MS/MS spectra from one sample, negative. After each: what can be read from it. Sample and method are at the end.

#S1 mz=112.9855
[68.995] 999 (CF3- loss of CO2) | [112.985] 278 (C2F3O2- (precursor)) | [84.990] 229 (CF3O- loss of CO) | [69.034] 147
[105.001] 112
Identity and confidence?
Composition C2F3O2-; not identified further. (p = 0.97). RT 0.0 min. Collision energy 35.

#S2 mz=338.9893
[96.969] 999 (H2O4P-) | [78.959] 439 (O3P-) | [338.987] 145 (C6H13O12P2- (precursor)) | [241.011] 141 (C6H10O8P- loss of H3PO4)
[158.925] 83 | [102.948] 79 | [146.938] 55 | [176.935] 47
[138.979] 39 | [150.979] 36 | [190.928] 18 | [223.000] 12
[168.990] 11
Identity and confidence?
Ion C6H13O12P2-, likely [M-H]- of C6H14O12P2; structure open. Class: Organooxygen compounds. (p = 0.99). RT 0.0 min. Collision energy 35.
Possible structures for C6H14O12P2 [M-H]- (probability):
Fosfructose, O=P(O)(O)OCC1OC(O)(COP(=O)(O)O)C(O)C1O: 30%
1,6-di-O-phosphono-fructose, O=C(COP(=O)(O)O)C(O)C(O)C(O)COP(=O)(O)O: 14%
Fructose 2,6-bisphosphate, O=P(O)(O)OCC1OC(CO)(OP(=O)(O)O)C(O)C1O: 13%
none of these: 43%

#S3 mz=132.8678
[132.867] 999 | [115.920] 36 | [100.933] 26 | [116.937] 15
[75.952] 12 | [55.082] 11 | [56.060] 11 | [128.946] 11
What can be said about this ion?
Unknown. RT 0.0 min. Collision energy 35.

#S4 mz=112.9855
[68.995] 999 (CF3- loss of CO2) | [112.985] 185 (C2F3O2- (precursor)) | [84.990] 175 (CF3O- loss of CO) | [69.034] 134
[104.924] 111
Annotation?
Composition C2F3O2-; not identified further. (p = 0.97). RT 0.2 min. Collision energy 35.

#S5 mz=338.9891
[96.969] 999 (H2O4P-) | [78.959] 410 (O3P-) | [338.987] 143 (C6H13O12P2- (precursor)) | [241.011] 138 (C6H10O8P- loss of H3PO4)
[158.925] 65 | [176.935] 57 | [138.980] 31 | [150.979] 29
[102.948] 20 | [146.938] 18 | [223.000] 17 | [320.977] 11
[168.990] 10
Identity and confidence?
Ion C6H13O12P2-, likely [M-H]- of C6H14O12P2; structure open. Class: Organooxygen compounds. (p = 0.99). RT 0.2 min. Collision energy 35.
Possible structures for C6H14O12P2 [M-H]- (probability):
Fosfructose, O=P(O)(O)OCC1OC(O)(COP(=O)(O)O)C(O)C1O: 30%
1,6-di-O-phosphono-fructose, O=C(COP(=O)(O)O)C(O)C(O)C(O)COP(=O)(O)O: 14%
Fructose 2,6-bisphosphate, O=P(O)(O)OCC1OC(CO)(OP(=O)(O)O)C(O)C1O: 13%
none of these: 43%

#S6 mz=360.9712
[96.969] 999 (H2O4P-) | [78.958] 731 (O3P-) | [198.917] 619 (H2NaO7P2-) | [360.969] 608 (C6H12NaO12P2- (precursor))
[216.927] 145 (H4NaO8P2-) | [148.813] 79 | [150.979] 78 (C3H4O5P-) | [138.979] 74 (C2H4O5P-)
[231.172] 57 | [339.356] 56 | [148.837] 56 | [235.733] 54
[85.073] 53 | [246.859] 52 | [83.900] 52 | [75.989] 42
Annotation?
Ion C6H12NaO12P2-, likely [M+Na-2H]- of C6H14O12P2; structure open. Class: Organooxygen compounds. Another ion of the same compound would help confirm this. (p = 0.92). RT 0.3 min. Collision energy 35.

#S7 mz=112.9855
[68.995] 999 (CF3- loss of CO2) | [84.990] 300 (CF3O- loss of CO) | [112.985] 220 (C2F3O2- (precursor)) | [63.932] 100
Which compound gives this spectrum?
Composition C2F3O2-; not identified further. Class: Carboxylic acids and derivatives. (p = 0.92). RT 0.3 min. Collision energy 35.

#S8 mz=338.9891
[96.969] 999 (H2O4P-) | [78.958] 415 (O3P-) | [338.987] 140 (C6H13O12P2- (precursor)) | [241.011] 133 (C6H10O8P- loss of H3PO4)
[158.925] 75 | [176.935] 55 | [138.979] 33 | [150.979] 26
[223.000] 20 | [146.938] 17 | [102.948] 16 | [168.990] 12
[320.977] 10
What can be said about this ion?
Ion C6H13O12P2-, likely [M-H]- of C6H14O12P2; structure open. (p = 0.99). RT 0.3 min. Collision energy 35.
Possible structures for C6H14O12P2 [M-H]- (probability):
Fosfructose, O=P(O)(O)OCC1OC(O)(COP(=O)(O)O)C(O)C1O: 30%
1,6-di-O-phosphono-fructose, O=C(COP(=O)(O)O)C(O)C(O)C(O)COP(=O)(O)O: 14%
Fructose 2,6-bisphosphate, O=P(O)(O)OCC1OC(CO)(OP(=O)(O)O)C(O)C1O: 13%
none of these: 43%

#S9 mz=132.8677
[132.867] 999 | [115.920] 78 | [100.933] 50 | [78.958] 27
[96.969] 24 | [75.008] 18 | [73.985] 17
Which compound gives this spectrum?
No confident match or formula. RT 0.3 min. Collision energy 35.

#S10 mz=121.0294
[121.029] 999 (C7H5O2- (precursor)) | [92.026] 272 (C6H4O-•) | [93.034] 37 (C6H5O- loss of CO) | [79.110] 28
[73.877] 27
Best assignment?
Composition C7H5O2-; not identified further. (p = 0.90). RT 0.4 min. Collision energy 35.
Possible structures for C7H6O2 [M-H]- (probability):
4-hydroxybenzaldehyde, O=Cc1ccc(O)cc1: 7%
2-Hydroxybenzaldehyde, O=Cc1ccccc1O: 7%
3-Hydroxybenzaldehyde, O=Cc1cccc(O)c1: 6%
none of these: 80%

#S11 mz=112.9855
[68.995] 999 (CF3- loss of CO2) | [84.990] 283 (CF3O- loss of CO) | [112.985] 251 (C2F3O2- (precursor)) | [104.023] 118
Identity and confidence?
Composition C2F3O2-; not identified further. (p = 0.92). RT 0.4 min. Collision energy 35.

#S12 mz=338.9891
[96.969] 999 (H2O4P-) | [78.958] 427 (O3P-) | [338.987] 154 (C6H13O12P2- (precursor)) | [241.011] 144 (C6H10O8P- loss of H3PO4)
[158.925] 70 | [176.935] 57 | [150.979] 34 | [138.979] 32
[146.938] 19 | [102.948] 18 | [223.000] 15
What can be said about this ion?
Ion C6H13O12P2-, likely [M-H]- of C6H14O12P2; structure open. (p = 0.99). RT 0.4 min. Collision energy 35.
Possible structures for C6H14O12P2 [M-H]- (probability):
Fosfructose, O=P(O)(O)OCC1OC(O)(COP(=O)(O)O)C(O)C1O: 30%
1,6-di-O-phosphono-fructose, O=C(COP(=O)(O)O)C(O)C(O)C(O)COP(=O)(O)O: 14%
Fructose 2,6-bisphosphate, O=P(O)(O)OCC1OC(CO)(OP(=O)(O)O)C(O)C1O: 13%
none of these: 43%

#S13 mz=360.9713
[96.969] 999 (H2O4P-) | [78.958] 648 (O3P-) | [198.917] 515 (H2NaO7P2-) | [360.969] 471 (C6H12NaO12P2- (precursor))
[138.979] 107 (C2H4O5P-) | [342.958] 101 (C6H10NaO11P2- loss of H2O) | [216.928] 91 (H4NaO8P2-) | [270.938] 73 (C3H6NaO9P2- loss of C3H6O3)
[116.041] 43 | [150.824] 43 | [207.854] 41
Identity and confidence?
Ion C6H12NaO12P2-, likely [M+Na-2H]- of C6H14O12P2; structure open. Another ion of the same compound would help confirm this. (p = 0.92). RT 0.4 min. Collision energy 35.

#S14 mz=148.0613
[120.066] 999 (C4H10NO3- loss of CO) | [70.029] 767 (C3H4NO- loss of C2H6O3) | [130.050] 193 (C5H8NO3- loss of H2O) | [96.036] 135
[109.060] 129 | [105.036] 120
What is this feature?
Best ion formula, uncertain: C5H10NO4-. (p = 0.78). RT 0.4 min. Collision energy 35.
Possible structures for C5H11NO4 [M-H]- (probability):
N-[1,3-dihydroxy-2-(hydroxymethyl)propan-2-yl]formamide, O=CNC(CO)(CO)CO: 24%
N-(2,3,4-trihydroxybutyl)formamide, O=CNCC(O)C(O)CO: 10%
N-(1,3,4-trihydroxybutan-2-yl)formamide, O=CNC(CO)C(O)CO: 4%
none of these: 62%

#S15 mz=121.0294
[121.029] 999 (C7H5O2- (precursor)) | [92.026] 309 (C6H4O-•) | [93.034] 39 (C6H5O- loss of CO) | [62.978] 25
Identity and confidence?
Composition C7H5O2-; not identified further. (p = 0.92). RT 0.4 min. Collision energy 35.
Possible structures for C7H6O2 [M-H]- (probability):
4-hydroxybenzaldehyde, O=Cc1ccc(O)cc1: 8%
2-Hydroxybenzaldehyde, O=Cc1ccccc1O: 8%
3-Hydroxybenzaldehyde, O=Cc1cccc(O)c1: 7%
none of these: 77%

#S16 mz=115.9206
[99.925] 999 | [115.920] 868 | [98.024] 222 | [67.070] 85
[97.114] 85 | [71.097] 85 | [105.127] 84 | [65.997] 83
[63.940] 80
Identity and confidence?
Unassigned. RT 0.4 min. Collision energy 35.

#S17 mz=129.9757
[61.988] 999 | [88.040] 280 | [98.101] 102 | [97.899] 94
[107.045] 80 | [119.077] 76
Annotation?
Unknown. RT 0.4 min. Collision energy 35.

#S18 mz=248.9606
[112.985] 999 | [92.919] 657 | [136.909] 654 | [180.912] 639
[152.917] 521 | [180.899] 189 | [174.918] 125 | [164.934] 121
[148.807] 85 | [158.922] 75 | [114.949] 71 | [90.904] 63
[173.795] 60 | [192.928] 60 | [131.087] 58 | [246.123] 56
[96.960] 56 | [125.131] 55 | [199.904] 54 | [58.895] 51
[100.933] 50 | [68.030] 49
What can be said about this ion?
Unknown. RT 0.5 min. Collision energy 35.

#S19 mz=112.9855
[68.995] 999 (CF3- loss of CO2) | [84.990] 388 (CF3O- loss of CO) | [112.985] 261 (C2F3O2- (precursor))
Identity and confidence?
Composition C2F3O2-; not identified further. (p = 0.97). RT 0.5 min. Collision energy 35.

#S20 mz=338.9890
[96.969] 999 (H2O4P-) | [78.958] 422 (O3P-) | [338.987] 147 (C6H13O12P2- (precursor)) | [241.011] 142 (C6H10O8P- loss of H3PO4)
[158.925] 73 | [176.935] 56 | [138.979] 36 | [150.979] 29
[223.000] 16 | [102.948] 14 | [320.977] 12
Identity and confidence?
Ion C6H13O12P2-, likely [M-H]- of C6H14O12P2; structure open. (p = 0.99). RT 0.5 min. Collision energy 35.
Possible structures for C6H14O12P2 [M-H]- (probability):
Fosfructose, O=P(O)(O)OCC1OC(O)(COP(=O)(O)O)C(O)C1O: 30%
1,6-di-O-phosphono-fructose, O=C(COP(=O)(O)O)C(O)C(O)C(O)COP(=O)(O)O: 14%
Fructose 2,6-bisphosphate, O=P(O)(O)OCC1OC(CO)(OP(=O)(O)O)C(O)C1O: 13%
none of these: 43%

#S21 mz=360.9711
[96.969] 999 (H2O4P-) | [78.959] 872 (O3P-) | [360.969] 829 (C6H12NaO12P2- (precursor)) | [198.917] 672 (H2NaO7P2-)
[314.860] 418 | [200.880] 380 | [178.949] 253 | [240.915] 169 (H3O11P2-)
[184.903] 164 | [181.195] 146 | [96.966] 143 | [115.156] 139
Identity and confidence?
Ion C6H12NaO12P2-, likely [M+Na-2H]- of C6H14O12P2; structure open. Another ion of the same compound would help confirm this. (p = 0.93). RT 0.5 min. Collision energy 35.

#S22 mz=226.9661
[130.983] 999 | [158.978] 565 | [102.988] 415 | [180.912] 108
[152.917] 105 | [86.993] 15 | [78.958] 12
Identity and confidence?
Not annotated. RT 0.5 min. Collision energy 35.

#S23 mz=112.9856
[84.990] 999 (CF3O- loss of CO) | [112.985] 547 (C2F3O2- (precursor)) | [68.995] 133 (CF3- loss of CO2) | [93.058] 65
What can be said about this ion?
Composition C2F3O2-; not identified further. (p = 0.95). RT 0.5 min. Collision energy 35.

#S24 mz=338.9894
[96.969] 999 (H2O4P-) | [186.929] 674 | [78.959] 431 (O3P-) | [102.956] 270
[254.915] 123 | [338.987] 121 (C6H13O12P2- (precursor)) | [241.010] 112 (C6H10O8P- loss of H3PO4) | [112.985] 73
[158.924] 43 | [116.927] 32 | [150.979] 29 | [118.942] 29
[122.838] 28 | [138.979] 26 | [158.933] 26 | [74.053] 24
[56.080] 24 | [231.901] 24 | [167.968] 23 | [67.053] 22
[316.035] 22 | [79.064] 21
What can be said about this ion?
Ion C6H13O12P2-, likely [M-H]- of C6H14O12P2; structure open. (p = 0.99). RT 0.6 min. Collision energy 35.
Possible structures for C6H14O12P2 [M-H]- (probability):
Fructose 2,6-bisphosphate, O=P(O)(O)OCC1OC(CO)(OP(=O)(O)O)C(O)C1O: 25%
1,6-di-O-phosphono-fructose, O=C(COP(=O)(O)O)C(O)C(O)C(O)COP(=O)(O)O: 21%
Fosfructose, O=P(O)(O)OCC1OC(O)(COP(=O)(O)O)C(O)C1O: 17%
O=P(O)(O)OCC1OC(O)C(O)C(OP(=O)(O)O)C1O: 8%
O=P(O)(O)OCC1(O)OC(CO)C(O)C1OP(=O)(O)O: 8%
none of these: 21%

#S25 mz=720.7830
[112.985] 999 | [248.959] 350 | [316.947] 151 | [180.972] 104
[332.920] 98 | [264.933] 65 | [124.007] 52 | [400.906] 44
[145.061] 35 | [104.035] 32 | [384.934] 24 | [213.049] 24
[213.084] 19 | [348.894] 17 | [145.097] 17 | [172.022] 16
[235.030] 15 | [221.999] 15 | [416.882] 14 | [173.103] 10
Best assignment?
Not annotated. RT 0.6 min. Collision energy 35.

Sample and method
Organism or sample type: Homo sapiens
Instrument: Thermo Fusion Tribrid Orbitrap
Treatment: before FMT-AID
Clinical group: ulcerative colitis
Material: colon biopsy
Run details: factor: Pre-FMT; chromatography: Reversed phase; ACQUITY UPLC CSH C18 (100 x 1 mm, 1.7 um); sample source: Biopsy
Study: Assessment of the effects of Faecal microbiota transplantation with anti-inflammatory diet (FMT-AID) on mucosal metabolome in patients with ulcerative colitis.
